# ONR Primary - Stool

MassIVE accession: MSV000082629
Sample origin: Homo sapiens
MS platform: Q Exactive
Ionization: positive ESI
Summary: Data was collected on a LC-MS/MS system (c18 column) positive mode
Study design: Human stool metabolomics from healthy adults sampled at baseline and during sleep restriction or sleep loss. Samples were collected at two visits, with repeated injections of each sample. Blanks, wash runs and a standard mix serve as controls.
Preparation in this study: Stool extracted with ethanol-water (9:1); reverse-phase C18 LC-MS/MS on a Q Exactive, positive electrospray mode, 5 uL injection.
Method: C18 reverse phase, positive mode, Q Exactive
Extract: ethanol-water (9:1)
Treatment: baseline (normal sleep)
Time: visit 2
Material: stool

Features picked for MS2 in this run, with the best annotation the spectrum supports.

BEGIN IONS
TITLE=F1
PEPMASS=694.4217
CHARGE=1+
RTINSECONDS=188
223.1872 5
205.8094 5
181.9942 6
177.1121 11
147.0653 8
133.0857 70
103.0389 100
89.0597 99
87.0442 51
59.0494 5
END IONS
Likely formula C30H60O16 ([M+NH4]+, ion C30H64NO16+). Likely class: Carboxylic acids and derivatives. (p = 0.96).
Ranked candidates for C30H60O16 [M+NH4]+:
CCOC(=O)COCCOCCOCCOCCOCCOCCOCCOCCOCCOCCOCCOCCOCCO (in silico): 0.11
COCCOCCOCCOCCOCCOCCOCCOCCOCCOCCOCCOCCOCCOCC(=O)OC: 0.04
other: 0.85
Fragment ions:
m/z 59.0494 C3H7O+
m/z 87.0442 C4H7O2+
m/z 89.0597 C4H9O2+
m/z 103.0389 C4H7O3+
m/z 147.0653 C6H11O4+
m/z 177.1121 C8H17O4+

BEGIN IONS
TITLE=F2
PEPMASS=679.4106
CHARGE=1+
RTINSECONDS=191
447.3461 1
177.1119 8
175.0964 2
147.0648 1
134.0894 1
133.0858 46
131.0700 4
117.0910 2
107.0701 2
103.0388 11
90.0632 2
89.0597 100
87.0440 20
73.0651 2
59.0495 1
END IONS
Composition C30H63O16+; not identified further. Likely class: Organooxygen compounds. (p = 0.98).
Fragment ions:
m/z 87.0440 C4H7O2+
m/z 89.0597 C4H9O2+
m/z 103.0388 C4H7O3+
m/z 177.1119 C8H17O4+

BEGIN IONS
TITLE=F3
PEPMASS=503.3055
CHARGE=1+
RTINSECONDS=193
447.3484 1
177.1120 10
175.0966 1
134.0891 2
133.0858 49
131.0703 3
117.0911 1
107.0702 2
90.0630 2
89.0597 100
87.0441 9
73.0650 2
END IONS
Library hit: undecaethylene glycol; C22H46O12; [M+H]+; C(COCCOCCOCCO)OCCOCCOCCOCCOCCOCCOCCO. Belongs to Organooxygen compounds.
Fragment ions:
m/z 87.0441 C4H7O2+
m/z 89.0597 C4H9O2+ (piece *CCOCCO)
m/z 107.0702 C4H11O3+ (piece *OCCOCCO)
m/z 117.0911 C6H13O2+
m/z 131.0703 C6H11O3+
m/z 175.0966 C8H15O4+
m/z 177.1120 C8H17O4+ (piece *CCOCCOCCOCCO)

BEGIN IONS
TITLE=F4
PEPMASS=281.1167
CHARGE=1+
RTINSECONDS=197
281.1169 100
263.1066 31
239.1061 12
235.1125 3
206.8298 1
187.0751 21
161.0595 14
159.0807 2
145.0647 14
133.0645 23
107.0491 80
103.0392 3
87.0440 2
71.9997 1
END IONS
Composition C18H17O3+; not identified further. (p = 1.00).
Fragment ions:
m/z 107.0491 C7H7O+
m/z 133.0645 C9H9O+
m/z 145.0647 C10H9O+
m/z 161.0595 C10H9O2+
m/z 187.0751 C12H11O2+ (loss of C6H6O)
m/z 239.1061 C16H15O2+ (loss of C2H2O)
m/z 263.1066 C18H15O2+ (loss of H2O)
m/z 281.1169 precursor

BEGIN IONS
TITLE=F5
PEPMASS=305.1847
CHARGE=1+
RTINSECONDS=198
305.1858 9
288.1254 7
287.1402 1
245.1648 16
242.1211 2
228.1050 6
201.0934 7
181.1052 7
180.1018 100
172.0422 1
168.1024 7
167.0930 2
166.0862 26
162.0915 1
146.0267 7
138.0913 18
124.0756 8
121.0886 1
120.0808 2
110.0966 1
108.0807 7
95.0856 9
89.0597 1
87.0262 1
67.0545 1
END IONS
Composition C17H25N2O3+; not identified further. (p = 0.98).
Fragment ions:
m/z 95.0856 C7H11+
m/z 108.0807 C7H10N+
m/z 124.0756 C7H10NO+
m/z 138.0913 C8H12NO+
m/z 166.0862 C9H12NO2+
m/z 168.1024 C9H14NO2+
m/z 180.1018 C10H14NO2+
m/z 245.1648 C15H21N2O+ (loss of C2H4O2)
m/z 305.1858 precursor

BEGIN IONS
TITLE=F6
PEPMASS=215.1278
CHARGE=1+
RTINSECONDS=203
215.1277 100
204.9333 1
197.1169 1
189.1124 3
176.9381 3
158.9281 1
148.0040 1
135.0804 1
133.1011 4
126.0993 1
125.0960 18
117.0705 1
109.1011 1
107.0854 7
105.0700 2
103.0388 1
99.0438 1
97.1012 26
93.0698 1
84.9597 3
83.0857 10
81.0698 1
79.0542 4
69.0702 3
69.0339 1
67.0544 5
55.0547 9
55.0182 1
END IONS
Composition C11H19O4+; not identified further. (p = 1.00).
Fragment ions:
m/z 55.0547 C4H7+
m/z 67.0544 C5H7+
m/z 69.0702 C5H9+
m/z 79.0542 C6H7+
m/z 81.0698 C6H9+
m/z 83.0857 C6H11+
m/z 93.0698 C7H9+
m/z 97.1012 C7H13+
m/z 105.0700 C8H9+
m/z 107.0854 C8H11+
m/z 109.1011 C8H13+
m/z 125.0960 C8H13O+ (loss of C3H6O3)
m/z 135.0804 C9H11O+ (loss of C2H8O3)
m/z 189.1124 C9H17O4+ (loss of C2H2)
m/z 197.1169 C11H17O3+ (loss of H2O)
m/z 215.1277 precursor

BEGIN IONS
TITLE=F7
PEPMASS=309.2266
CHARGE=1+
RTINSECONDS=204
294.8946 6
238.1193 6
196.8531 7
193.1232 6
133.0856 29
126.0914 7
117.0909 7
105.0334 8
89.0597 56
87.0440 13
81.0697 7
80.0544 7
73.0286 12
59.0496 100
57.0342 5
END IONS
Likely formula C15H32O6 ([M+H]+, ion C15H33O6+). Likely class: Organooxygen compounds. (p = 0.94).
Ranked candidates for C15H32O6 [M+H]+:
PPG (5), CC(O)COC(C)COC(C)COC(C)COC(C)CO: 0.26
OCCCOCCCOCCCOCCCOCCCO: 0.11
CC(O)COCC(C)OC(C)COCC(C)OC(C)CO: 0.05
1,2,3-Tris((1-ethoxy)ethoxy)propane, CCOC(C)OCC(COC(C)OCC)OC(C)OCC: 0.04
CC(O)COC(C)COCC(C)OCC(C)OCC(C)O: 0.03
other: 0.51
Fragment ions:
m/z 57.0342 C3H5O+
m/z 59.0496 C3H7O+
m/z 73.0286 C3H5O2+
m/z 81.0697 C6H9+
m/z 87.0440 C4H7O2+
m/z 89.0597 C4H9O2+
m/z 105.0334 C7H5O+
m/z 117.0909 C6H13O2+
m/z 193.1232 C12H17O2+

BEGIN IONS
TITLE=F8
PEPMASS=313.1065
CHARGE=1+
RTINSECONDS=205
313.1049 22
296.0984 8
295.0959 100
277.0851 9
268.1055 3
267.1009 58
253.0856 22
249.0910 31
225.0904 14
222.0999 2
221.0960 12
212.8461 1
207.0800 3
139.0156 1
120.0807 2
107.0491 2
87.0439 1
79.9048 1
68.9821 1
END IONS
Likely formula C18H16O5 ([M+H]+, ion C18H17O5+). (p = 0.89).
Fragment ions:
m/z 221.0960 C16H13O+ (loss of C2H4O4)
m/z 225.0904 C15H13O2+ (loss of C3H4O3)
m/z 249.0910 C17H13O2+ (loss of CH2O2 + H2O)
m/z 253.0856 C16H13O3+ (loss of C2H4O2)
m/z 267.1009 C17H15O3+ (loss of CH2O2)
m/z 277.0851 C18H13O3+ (loss of 2 H2O)
m/z 295.0959 C18H15O4+ (loss of H2O)
m/z 313.1049 precursor

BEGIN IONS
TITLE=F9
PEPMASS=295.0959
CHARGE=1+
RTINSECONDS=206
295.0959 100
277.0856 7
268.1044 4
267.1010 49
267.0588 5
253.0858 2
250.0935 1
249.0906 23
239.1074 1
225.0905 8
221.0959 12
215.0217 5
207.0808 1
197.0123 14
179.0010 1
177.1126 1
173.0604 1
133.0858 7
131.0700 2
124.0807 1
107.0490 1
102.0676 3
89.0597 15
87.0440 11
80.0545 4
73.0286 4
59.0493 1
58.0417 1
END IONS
Composition C18H15O4+; not identified further. (p = 1.00).
Fragment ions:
m/z 73.0286 C3H5O2+
m/z 87.0440 C4H7O2+
m/z 221.0959 C16H13O+ (loss of C2H2O3)
m/z 225.0905 C15H13O2+ (loss of C3H2O2)
m/z 249.0906 C17H13O2+ (loss of CH2O2)
m/z 267.1010 C17H15O3+ (loss of CO)
m/z 277.0856 C18H13O3+ (loss of H2O)
m/z 295.0959 precursor

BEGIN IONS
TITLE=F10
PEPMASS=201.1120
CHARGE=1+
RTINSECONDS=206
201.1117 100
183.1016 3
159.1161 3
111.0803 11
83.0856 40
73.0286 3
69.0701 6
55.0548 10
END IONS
Composition C10H17O4+; not identified further. (p = 1.00).
Fragment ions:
m/z 55.0548 C4H7+
m/z 69.0701 C5H9+
m/z 73.0286 C3H5O2+
m/z 83.0856 C6H11+
m/z 111.0803 C7H11O+ (loss of C3H6O3)
m/z 183.1016 C10H15O3+ (loss of H2O)
m/z 201.1117 precursor

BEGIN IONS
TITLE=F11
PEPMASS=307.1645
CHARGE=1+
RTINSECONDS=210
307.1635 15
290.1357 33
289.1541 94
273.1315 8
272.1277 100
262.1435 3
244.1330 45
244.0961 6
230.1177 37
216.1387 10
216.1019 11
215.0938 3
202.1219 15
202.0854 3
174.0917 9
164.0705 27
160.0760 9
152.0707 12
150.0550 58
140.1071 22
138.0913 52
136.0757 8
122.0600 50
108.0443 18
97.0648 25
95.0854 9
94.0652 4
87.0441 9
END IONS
Composition C16H23N2O4+; not identified further. (p = 0.98).
Fragment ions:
m/z 87.0441 C4H7O2+
m/z 95.0854 C7H11+
m/z 97.0648 C6H9O+
m/z 108.0443 C6H6NO+
m/z 122.0600 C7H8NO+
m/z 136.0757 C8H10NO+
m/z 138.0913 C8H12NO+
m/z 140.1071 C8H14NO+
m/z 150.0550 C8H8NO2+
m/z 152.0707 C8H10NO2+
m/z 160.0760 C10H10NO+
m/z 164.0705 C9H10NO2+
m/z 174.0917 C11H12NO+
m/z 202.1219 C13H16NO+
m/z 216.1019 C13H14NO2+ (loss of C3H9NO2)
m/z 216.1387 C14H18NO+ (loss of C2H5NO3)
m/z 230.1177 C14H16NO2+ (loss of C2H7NO2)
m/z 244.0961 C14H14NO3+ (loss of C2H9NO)
m/z 244.1330 C15H18NO2+ (loss of CH5NO2)
m/z 272.1277 C16H18NO3+ (loss of H2O + NH3)
m/z 289.1541 C16H21N2O3+ (loss of H2O)
m/z 307.1635 precursor

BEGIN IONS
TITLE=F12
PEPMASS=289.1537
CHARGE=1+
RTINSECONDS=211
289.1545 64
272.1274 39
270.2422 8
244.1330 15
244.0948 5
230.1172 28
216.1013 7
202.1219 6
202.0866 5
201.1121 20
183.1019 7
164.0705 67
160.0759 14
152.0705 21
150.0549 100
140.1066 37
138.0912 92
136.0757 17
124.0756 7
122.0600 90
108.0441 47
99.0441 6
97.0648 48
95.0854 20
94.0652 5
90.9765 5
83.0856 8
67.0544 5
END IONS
Composition C16H21N2O3+; not identified further. (p = 0.99).
Fragment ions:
m/z 67.0544 C5H7+
m/z 83.0856 C6H11+
m/z 94.0652 C6H8N+
m/z 95.0854 C7H11+
m/z 97.0648 C6H9O+
m/z 99.0441 C5H7O2+
m/z 108.0441 C6H6NO+
m/z 122.0600 C7H8NO+
m/z 124.0756 C7H10NO+
m/z 136.0757 C8H10NO+
m/z 138.0912 C8H12NO+
m/z 140.1066 C8H14NO+
m/z 150.0549 C8H8NO2+
m/z 152.0705 C8H10NO2+
m/z 160.0759 C10H10NO+
m/z 164.0705 C9H10NO2+
m/z 183.1019 C10H15O3+
m/z 202.0866 C12H12NO2+ (loss of C4H9NO)
m/z 202.1219 C13H16NO+ (loss of C3H5NO2)
m/z 216.1013 C13H14NO2+ (loss of C3H7NO)
m/z 230.1172 C14H16NO2+ (loss of C2H5NO)
m/z 244.1330 C15H18NO2+ (loss of CH3NO)
m/z 272.1274 C16H18NO3+ (loss of NH3)
m/z 289.1545 precursor

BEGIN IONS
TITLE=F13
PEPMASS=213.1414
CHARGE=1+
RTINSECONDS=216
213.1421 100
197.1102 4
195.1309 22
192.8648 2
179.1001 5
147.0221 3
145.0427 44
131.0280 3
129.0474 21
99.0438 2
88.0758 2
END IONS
No confident match or formula.

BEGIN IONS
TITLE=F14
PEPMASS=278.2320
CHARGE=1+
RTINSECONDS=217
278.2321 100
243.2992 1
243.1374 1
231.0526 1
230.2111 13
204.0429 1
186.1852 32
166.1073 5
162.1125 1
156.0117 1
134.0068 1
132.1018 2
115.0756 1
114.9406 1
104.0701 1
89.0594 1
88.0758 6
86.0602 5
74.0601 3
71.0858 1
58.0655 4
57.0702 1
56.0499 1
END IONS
Likely formula C14H31NO4 ([M+H]+, ion C14H32NO4+). Likely class: Organonitrogen compounds. (p = 0.92).
Ranked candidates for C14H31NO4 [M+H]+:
CCCCCCCC[N+]([O-])(CCO)CCOCCO (in silico): 0.18
3-[2,3-dihydroxypropyl(octyl)amino]propane-1,2-diol, CCCCCCCCN(CC(O)CO)CC(O)CO: 0.04
other: 0.78
Fragment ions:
m/z 58.0655 C3H8N+
m/z 74.0601 C3H8NO+
m/z 86.0602 C4H8NO+
m/z 88.0758 C4H10NO+
m/z 115.0756 C6H11O2+
m/z 132.1018 C6H14NO2+
m/z 162.1125 C7H16NO3+
m/z 166.1073 C6H16NO4+
m/z 186.1852 C11H24NO+ (loss of C3H8O3)
m/z 230.2111 C13H28NO2+ (loss of CH4O2)
m/z 278.2321 precursor

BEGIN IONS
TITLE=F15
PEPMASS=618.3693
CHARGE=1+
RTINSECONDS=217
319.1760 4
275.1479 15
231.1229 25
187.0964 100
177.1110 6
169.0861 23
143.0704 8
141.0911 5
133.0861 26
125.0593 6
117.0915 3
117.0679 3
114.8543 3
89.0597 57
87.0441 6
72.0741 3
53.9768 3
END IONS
Likely formula C27H52O14 ([M+NH4]+, ion C27H56NO14+). (p = 0.96).
Ranked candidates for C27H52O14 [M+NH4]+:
O=C(O)CCCCCC(=O)OCCOCCOCCOCCOCCOCCOCCOCCOCCOCCO (in silico): 0.16
other: 0.84
Fragment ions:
m/z 87.0441 C4H7O2+
m/z 89.0597 C4H9O2+
m/z 125.0593 C7H9O2+
m/z 141.0911 C8H13O2+
m/z 143.0704 C7H11O3+
m/z 169.0861 C9H13O3+
m/z 187.0964 C9H15O4+
m/z 231.1229 C11H19O5+
m/z 275.1479 C13H23O6+

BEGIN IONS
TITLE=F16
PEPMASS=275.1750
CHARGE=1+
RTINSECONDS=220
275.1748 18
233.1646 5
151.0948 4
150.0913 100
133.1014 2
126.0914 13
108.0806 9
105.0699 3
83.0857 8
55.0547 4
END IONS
Tentative composition C16H23N2O2+. (p = 0.73).
Fragment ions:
m/z 83.0857 C6H11+
m/z 108.0806 C7H10N+
m/z 126.0914 C7H12NO+
m/z 150.0913 C9H12NO+
m/z 233.1646 C14H21N2O+ (loss of C2H2O)
m/z 275.1748 precursor

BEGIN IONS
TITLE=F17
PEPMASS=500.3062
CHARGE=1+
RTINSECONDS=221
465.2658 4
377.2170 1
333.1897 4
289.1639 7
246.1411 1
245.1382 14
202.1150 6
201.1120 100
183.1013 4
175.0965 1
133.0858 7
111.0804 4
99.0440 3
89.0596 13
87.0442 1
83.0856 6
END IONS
Likely formula C22H42O11 ([M+NH4]+, ion C22H46NO11+). (p = 0.97).
Fragment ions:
m/z 83.0856 C6H11+
m/z 89.0596 C4H9O2+
m/z 183.1013 C10H15O3+
m/z 201.1120 C10H17O4+
m/z 245.1382 C12H21O5+

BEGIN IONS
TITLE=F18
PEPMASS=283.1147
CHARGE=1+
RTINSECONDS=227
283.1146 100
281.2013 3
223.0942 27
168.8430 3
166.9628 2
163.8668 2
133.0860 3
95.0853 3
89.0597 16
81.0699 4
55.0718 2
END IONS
Composition C12H20NaO6+; not identified further. (p = 0.96).
Ranked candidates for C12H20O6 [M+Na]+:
CCC1OCC2OC3OC(CC)OC3C(O)C2O1: 0.16
4,5-diacetyloxyhexyl acetate, CC(=O)OCCCC(OC(C)=O)C(C)OC(C)=O: 0.07
(3-acetyloxy-4-hydroxy-5,6-dimethyloxan-2-yl)methyl acetate, CC(=O)OCC1OC(C)C(C)C(O)C1OC(C)=O: 0.06
2,2-bis(acetyloxymethyl)butyl acetate, CCC(COC(C)=O)(COC(C)=O)COC(C)=O: 0.04
other: 0.67
Fragment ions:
m/z 81.0699 C6H9+
m/z 89.0597 C4H9O2+
m/z 95.0853 C7H11+
m/z 223.0942 C10H16NaO4+ (loss of C2H4O2)
m/z 283.1146 precursor

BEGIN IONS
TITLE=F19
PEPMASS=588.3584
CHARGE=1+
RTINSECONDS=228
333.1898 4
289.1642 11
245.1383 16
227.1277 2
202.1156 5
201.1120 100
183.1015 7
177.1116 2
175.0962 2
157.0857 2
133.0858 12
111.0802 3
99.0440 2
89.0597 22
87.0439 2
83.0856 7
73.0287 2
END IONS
Likely formula C26H50O13 ([M+NH4]+, ion C26H54NO13+). Likely class: Fatty Acyls. (p = 0.99).
Ranked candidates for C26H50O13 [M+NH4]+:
O=C(CCCCCCC(=O)OCCOCCOCCOCCOCCO)OCCOCCOCCOCCO (in silico): 0.19
other: 0.81
Fragment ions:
m/z 83.0856 C6H11+
m/z 89.0597 C4H9O2+
m/z 183.1015 C10H15O3+
m/z 201.1120 C10H17O4+
m/z 245.1383 C12H21O5+
m/z 289.1642 C14H25O6+

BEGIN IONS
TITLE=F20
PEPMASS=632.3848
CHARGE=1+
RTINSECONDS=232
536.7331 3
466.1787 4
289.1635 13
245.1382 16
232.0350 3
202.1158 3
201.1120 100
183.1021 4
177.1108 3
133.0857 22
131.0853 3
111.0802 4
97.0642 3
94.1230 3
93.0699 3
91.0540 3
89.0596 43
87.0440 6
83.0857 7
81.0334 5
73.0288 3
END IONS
Likely formula C28H54O14 ([M+NH4]+, ion C28H58NO14+). (p = 0.97).
Ranked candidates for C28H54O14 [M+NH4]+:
O=C(CCCCCCC(=O)OCCOCCOCCOCCOCCO)OCCOCCOCCOCCOCCO (in silico): 0.13
O=C(O)CCCCCCC(=O)OCCOCCOCCOCCOCCOCCOCCOCCOCCOCCO (in silico): 0.06
other: 0.81
Fragment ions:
m/z 81.0334 C5H5O+
m/z 83.0857 C6H11+
m/z 87.0440 C4H7O2+
m/z 89.0596 C4H9O2+
m/z 183.1021 C10H15O3+
m/z 201.1120 C10H17O4+
m/z 245.1382 C12H21O5+
m/z 289.1635 C14H25O6+

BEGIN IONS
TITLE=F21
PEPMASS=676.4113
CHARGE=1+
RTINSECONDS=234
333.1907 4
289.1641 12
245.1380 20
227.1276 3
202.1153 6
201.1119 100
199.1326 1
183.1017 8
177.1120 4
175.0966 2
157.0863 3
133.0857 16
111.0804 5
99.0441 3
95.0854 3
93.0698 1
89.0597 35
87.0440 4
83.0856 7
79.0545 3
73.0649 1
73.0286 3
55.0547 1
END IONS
Likely formula C30H58O15 ([M+NH4]+, ion C30H62NO15+). (p = 0.92).
Ranked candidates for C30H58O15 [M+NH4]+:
O=C(O)CCCCCCC(=O)OCCOCCOCCOCCOCCOCCOCCOCCOCCOCCOCCO (in silico): 0.07
O=C(CCCCCCC(=O)OCCOCCOCCOCCOCCOCCO)OCCOCCOCCOCCOCCO (in silico): 0.04
other: 0.89
Fragment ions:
m/z 83.0856 C6H11+
m/z 89.0597 C4H9O2+
m/z 111.0804 C7H11O+
m/z 183.1017 C10H15O3+
m/z 201.1119 C10H17O4+
m/z 245.1380 C12H21O5+
m/z 289.1641 C14H25O6+
m/z 333.1907 C16H29O7+

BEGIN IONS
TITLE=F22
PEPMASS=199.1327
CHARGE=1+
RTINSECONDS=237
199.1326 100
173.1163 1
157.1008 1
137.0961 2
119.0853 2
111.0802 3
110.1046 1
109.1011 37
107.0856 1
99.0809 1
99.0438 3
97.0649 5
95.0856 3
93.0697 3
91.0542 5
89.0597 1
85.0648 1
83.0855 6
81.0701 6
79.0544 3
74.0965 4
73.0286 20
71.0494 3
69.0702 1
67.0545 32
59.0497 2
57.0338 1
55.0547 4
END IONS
Composition C11H19O3+; not identified further. (p = 0.97).
Fragment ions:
m/z 55.0547 C4H7+
m/z 59.0497 C3H7O+
m/z 67.0545 C5H7+
m/z 71.0494 C4H7O+
m/z 73.0286 C3H5O2+
m/z 79.0544 C6H7+
m/z 81.0701 C6H9+
m/z 83.0855 C6H11+
m/z 91.0542 C7H7+
m/z 93.0697 C7H9+
m/z 95.0856 C7H11+
m/z 97.0649 C6H9O+
m/z 99.0438 C5H7O2+
m/z 109.1011 C8H13+ (loss of C3H6O3)
m/z 111.0802 C7H11O+ (loss of C4H8O2)
m/z 119.0853 C9H11+ (loss of C2H8O3)
m/z 137.0961 C9H13O+ (loss of C2H6O2)
m/z 199.1326 precursor
